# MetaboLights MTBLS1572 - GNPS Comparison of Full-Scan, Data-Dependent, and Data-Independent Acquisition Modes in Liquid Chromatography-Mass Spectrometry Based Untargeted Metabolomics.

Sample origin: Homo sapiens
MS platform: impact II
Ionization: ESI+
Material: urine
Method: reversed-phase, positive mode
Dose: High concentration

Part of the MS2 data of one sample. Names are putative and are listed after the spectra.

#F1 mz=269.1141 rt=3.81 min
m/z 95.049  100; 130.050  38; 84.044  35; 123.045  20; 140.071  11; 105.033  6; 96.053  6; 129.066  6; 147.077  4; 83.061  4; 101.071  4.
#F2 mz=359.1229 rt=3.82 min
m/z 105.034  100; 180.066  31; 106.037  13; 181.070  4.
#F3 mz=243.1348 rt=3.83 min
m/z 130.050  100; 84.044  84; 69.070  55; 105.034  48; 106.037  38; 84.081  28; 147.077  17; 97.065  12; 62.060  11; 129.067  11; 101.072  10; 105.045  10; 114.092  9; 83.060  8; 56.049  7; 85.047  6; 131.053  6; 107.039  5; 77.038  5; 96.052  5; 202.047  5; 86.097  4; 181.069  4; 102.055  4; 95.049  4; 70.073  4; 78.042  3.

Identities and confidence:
F1 (269.1141): C12H17N2O5+; most likely C12H16N2O5 as [M+H]+. No structure assigned.
Peak assignments: m/z 147.077 C5H11N2O3+ | m/z 140.071 C7H10NO2+ | m/z 130.050 C5H8NO3+ | m/z 129.066 C5H9N2O2+ | m/z 123.045 C7H7O2+ | m/z 105.033 C7H5O+ | m/z 95.049 C6H7O+ | m/z 84.044 C4H6NO+
F2 (359.1229): The ion is C18H19N2O6+. Confidence 1.00.
Peak assignments: m/z 180.066 C9H10NO3+ | m/z 105.034 C7H5O+
Candidates for C9H9NO3 [2M+H]+, with the chance of each: Hippuric acid, O=C(O)CNC(=O)c1ccccc1: 0.30 | not listed: 0.70
F3 (243.1348): C11H19N2O4+; most likely C11H18N2O4 as [M+H]+. No structure assigned. Confidence 0.95.
Peak assignments: m/z 147.077 C5H11N2O3+ (loss of C6H8O) | m/z 130.050 C5H8NO3+ | m/z 129.067 C5H9N2O2+ | m/z 114.092 C6H12NO+ | m/z 105.045 C6H5N2+ | m/z 105.034 C7H5O+ | m/z 101.072 C4H9N2O+ | m/z 97.065 C6H9O+ | m/z 86.097 C5H12N+ | m/z 84.081 C5H10N+ | m/z 84.044 C4H6NO+ | m/z 83.060 C4H7N2+ | m/z 77.038 C6H5+ | m/z 69.070 C5H9+ | m/z 62.060 C2H8NO+ | m/z 56.049 C3H6N+
Candidates for C11H18N2O4 [M+H]+, with the chance of each: 5-amino-2-(cyclopentanecarbonylamino)-5-oxopentanoic acid, NC(=O)CCC(NC(=O)C1CCCC1)C(=O)O (in silico): 0.10 | not listed: 0.90
